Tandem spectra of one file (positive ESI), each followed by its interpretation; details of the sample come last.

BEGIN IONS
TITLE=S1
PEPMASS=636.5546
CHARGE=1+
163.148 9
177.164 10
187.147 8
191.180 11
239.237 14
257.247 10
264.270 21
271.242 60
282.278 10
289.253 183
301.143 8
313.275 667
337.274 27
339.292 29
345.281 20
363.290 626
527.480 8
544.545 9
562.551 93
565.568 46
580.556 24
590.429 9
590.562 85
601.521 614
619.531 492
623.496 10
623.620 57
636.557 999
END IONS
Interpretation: Level 3: DG 16:0_20:3 | C39H70O5 | [M+NH4]+. Chain lengths come from the fragments; sn-positions and double-bond positions are open. RT = 461 s

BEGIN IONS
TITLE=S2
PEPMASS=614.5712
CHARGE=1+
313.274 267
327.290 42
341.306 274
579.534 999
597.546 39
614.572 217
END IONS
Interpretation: DG 16:0_18:0, C37H72O5, [M+NH4]+; diacylglycerol by its class-specific fragments. RT = 502 s

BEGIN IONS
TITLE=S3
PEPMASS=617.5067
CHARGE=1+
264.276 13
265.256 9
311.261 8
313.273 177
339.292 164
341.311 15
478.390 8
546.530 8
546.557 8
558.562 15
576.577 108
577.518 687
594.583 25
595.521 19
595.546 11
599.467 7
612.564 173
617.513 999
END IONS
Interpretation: Tentative composition C37H70NaO5+. RT = 479 s

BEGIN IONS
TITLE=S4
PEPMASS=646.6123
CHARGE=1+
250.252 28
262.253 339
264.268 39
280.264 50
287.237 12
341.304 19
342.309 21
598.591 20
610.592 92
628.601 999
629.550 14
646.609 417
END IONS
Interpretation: Assigned ions: 628.601 C42H78NO2+, 610.592 C42H76NO+, 280.264 C18H34NO+, 262.253 C18H32N+. C42H80NO3+; most likely C42H79NO3 as [M+H]+. No structure assigned. Class: Sphingolipids. RT = 488 s

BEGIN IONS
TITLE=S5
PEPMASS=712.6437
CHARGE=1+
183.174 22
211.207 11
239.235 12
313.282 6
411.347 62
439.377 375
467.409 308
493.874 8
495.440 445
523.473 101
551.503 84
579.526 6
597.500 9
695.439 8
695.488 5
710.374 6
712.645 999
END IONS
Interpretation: Main product ions: 495.440 C31H59O4+, 439.377 C27H51O4+. [M+NH4]+ of TG 40:0, C43H82O6 (rule-based lipid annotation). RT = 565 s

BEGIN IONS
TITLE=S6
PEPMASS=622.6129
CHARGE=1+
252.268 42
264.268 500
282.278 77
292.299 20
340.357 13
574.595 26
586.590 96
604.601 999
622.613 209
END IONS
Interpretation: Fragments: 604.601 C40H78NO2+, 264.268 C18H34N+. Fragments are those of a ceramide. Mass fits Cer 18:1;O2/22:0, C40H79NO3, as [M+H]+. RT = 506 s

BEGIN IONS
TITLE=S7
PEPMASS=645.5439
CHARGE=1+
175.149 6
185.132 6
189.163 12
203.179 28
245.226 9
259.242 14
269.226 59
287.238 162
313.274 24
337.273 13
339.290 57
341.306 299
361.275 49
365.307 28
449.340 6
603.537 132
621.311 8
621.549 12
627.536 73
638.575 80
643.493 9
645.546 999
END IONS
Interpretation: The ion is C41H73O5+. Class: Glycerolipids. RT = 481 s

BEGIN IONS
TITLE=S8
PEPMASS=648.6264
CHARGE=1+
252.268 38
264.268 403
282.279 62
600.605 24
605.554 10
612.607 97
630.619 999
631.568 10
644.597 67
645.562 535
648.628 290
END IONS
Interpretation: Assigned ions: 630.619 C42H80NO2+, 612.607 C42H78NO+, 264.268 C18H34N+. Cer 18:1;O2/24:1, C42H81NO3, [M+H]+; ceramide by its class-specific fragments. RT = 507 s

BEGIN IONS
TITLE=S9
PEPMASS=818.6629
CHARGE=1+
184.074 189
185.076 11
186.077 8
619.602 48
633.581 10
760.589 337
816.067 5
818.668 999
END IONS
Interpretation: Assigned ions: 760.589 C42H83NO8P+, 619.602 C41H79O3+, 184.074 C5H15NO4P+. Level 3: PC 38:0 | C46H92NO8P | [M+H]+. RT = 490 s

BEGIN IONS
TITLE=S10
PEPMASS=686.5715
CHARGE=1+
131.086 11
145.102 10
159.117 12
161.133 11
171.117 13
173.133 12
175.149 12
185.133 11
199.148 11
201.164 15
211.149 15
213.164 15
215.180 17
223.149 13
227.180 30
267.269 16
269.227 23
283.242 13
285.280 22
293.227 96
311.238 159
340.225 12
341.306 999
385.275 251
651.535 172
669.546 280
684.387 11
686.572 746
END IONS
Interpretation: Fragment formulas: 669.546 C43H73O5+, 385.275 C25H37O3+, 341.306 C21H41O3+. [M+NH4]+ of DG 18:0_22:6, C43H72O5 (rule-based lipid annotation). RT = 475 s

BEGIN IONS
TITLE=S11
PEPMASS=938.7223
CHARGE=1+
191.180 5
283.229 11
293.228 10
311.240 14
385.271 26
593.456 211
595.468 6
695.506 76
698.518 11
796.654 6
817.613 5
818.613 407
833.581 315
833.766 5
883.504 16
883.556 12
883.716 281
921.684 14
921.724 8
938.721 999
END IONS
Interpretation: triacylglycerol; TG 58:13; C61H92O6; [M+NH4]+. RT = 569 s

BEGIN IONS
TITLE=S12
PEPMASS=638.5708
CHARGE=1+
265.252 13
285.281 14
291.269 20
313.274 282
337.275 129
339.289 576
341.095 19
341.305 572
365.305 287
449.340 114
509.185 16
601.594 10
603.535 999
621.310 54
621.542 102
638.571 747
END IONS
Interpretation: Main product ions: 603.535 C39H71O4+, 365.305 C23H41O3+, 341.305 C21H41O3+, 339.289 C21H39O3+, 337.275 C21H37O3+, 313.274 C19H37O3+. diacylglycerol; DG 36:2; C39H72O5; [M+NH4]+. RT = 481 s

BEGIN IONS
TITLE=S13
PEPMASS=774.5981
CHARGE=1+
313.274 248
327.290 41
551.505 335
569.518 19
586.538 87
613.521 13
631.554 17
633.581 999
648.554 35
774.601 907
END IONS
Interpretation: Lipid: PE 38:1 (C43H84NO8P, [M+H]+). RT = 468 s

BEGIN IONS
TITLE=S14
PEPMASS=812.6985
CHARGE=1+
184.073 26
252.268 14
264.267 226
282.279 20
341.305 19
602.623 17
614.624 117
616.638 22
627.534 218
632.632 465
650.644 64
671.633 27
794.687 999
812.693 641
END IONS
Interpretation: Peaks explained: 794.687 C48H92NO7+, 632.632 C42H82NO2+, 614.624 C42H80NO+, 264.267 C18H34N+. C48H94NO8+; most likely C48H93NO8 as [M+H]+. No structure assigned. RT = 500 s

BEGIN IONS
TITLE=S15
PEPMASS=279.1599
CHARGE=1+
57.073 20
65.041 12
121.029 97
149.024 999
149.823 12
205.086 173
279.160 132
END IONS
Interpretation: C16H23O4+; most likely C16H22O4 as [M+H]+. No structure assigned. Class: Benzene and substituted derivatives. RT = 514 s.
Chance of each structure for C16H22O4 [M+H]+: 0.30 Octyl hydrogen phthalate, CCCCCCCCOC(=O)c1ccccc1C(=O)O; 0.16 Dibutyl phthalate, CCCCOC(=O)c1ccccc1C(=O)OCCCC; 0.06 Diisobutyl phthalate, CC(C)COC(=O)c1ccccc1C(=O)OCC(C)C; 0.48 none of these

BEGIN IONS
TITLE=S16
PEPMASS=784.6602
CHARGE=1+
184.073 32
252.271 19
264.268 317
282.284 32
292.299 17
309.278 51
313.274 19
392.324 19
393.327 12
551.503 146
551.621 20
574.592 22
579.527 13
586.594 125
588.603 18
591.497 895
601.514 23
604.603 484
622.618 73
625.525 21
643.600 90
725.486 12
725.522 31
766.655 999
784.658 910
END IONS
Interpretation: Main product ions: 766.655 C46H88NO7+, 643.600 C43H79O3+, 604.603 C40H78NO2+, 586.594 C40H76NO+, 551.503 C35H67O4+, 264.268 C18H34N+. Fragments are those of a hexosylceramide. Mass fits HexCer 18:1;O2/22:0, C46H89NO8, as [M+H]+. RT = 471 s

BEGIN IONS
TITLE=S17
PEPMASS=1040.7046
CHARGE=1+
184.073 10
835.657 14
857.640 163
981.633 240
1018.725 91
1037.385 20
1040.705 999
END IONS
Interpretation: C62H100NNaO8P+; most likely C62H100NO8P as [M+Na]+. No structure assigned. RT = 469 s

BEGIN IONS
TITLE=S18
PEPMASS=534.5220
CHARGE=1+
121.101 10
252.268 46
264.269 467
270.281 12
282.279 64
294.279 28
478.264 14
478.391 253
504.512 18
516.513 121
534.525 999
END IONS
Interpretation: The ion is C35H68NO2+. Class: Sphingolipids. RT = 509 s

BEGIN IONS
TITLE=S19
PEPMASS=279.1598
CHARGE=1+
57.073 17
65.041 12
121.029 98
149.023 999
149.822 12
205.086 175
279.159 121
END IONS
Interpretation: Peaks explained: 205.086 C12H13O3+, 149.023 C8H5O3+. C16H23O4+; most likely C16H22O4 as [M+H]+. No structure assigned. Class: Benzene and substituted derivatives. RT = 465 s.
Chance of each structure for C16H22O4 [M+H]+: 0.30 Octyl hydrogen phthalate, CCCCCCCCOC(=O)c1ccccc1C(=O)O; 0.15 Dibutyl phthalate, CCCCOC(=O)c1ccccc1C(=O)OCCCC; 0.06 Diisobutyl phthalate, CC(C)COC(=O)c1ccccc1C(=O)OCC(C)C; 0.49 none of these

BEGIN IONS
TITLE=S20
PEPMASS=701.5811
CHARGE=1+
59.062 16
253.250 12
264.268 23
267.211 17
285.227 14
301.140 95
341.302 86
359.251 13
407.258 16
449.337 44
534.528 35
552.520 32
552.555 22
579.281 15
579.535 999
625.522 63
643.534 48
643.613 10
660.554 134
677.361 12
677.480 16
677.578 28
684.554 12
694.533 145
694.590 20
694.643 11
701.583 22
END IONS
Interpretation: The ion is C43H77N2O5+. Another ion of the same compound would help confirm this. RT = 467 s

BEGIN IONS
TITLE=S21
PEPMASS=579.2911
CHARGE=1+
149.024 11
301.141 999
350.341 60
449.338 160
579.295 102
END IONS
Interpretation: The ion is C32H44NaO8+. RT = 529 s

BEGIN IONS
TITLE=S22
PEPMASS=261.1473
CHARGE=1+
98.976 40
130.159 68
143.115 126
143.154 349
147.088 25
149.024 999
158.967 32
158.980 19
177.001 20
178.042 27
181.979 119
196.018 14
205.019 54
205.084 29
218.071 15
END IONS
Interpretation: The ion is C16H21O3+. Another ion of the same compound would help confirm this. RT = 514 s

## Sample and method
Source: Mus musculus
Time: 1 year old
Genotype: wild type
Material: retinal tissue
Project: Metabolomics Workbench ST000682 - GNPS - Retinal tissue knockout to study efflux of cholesterol (AGCA1/G1 double KO - TY and LysM cre) - part II
MassIVE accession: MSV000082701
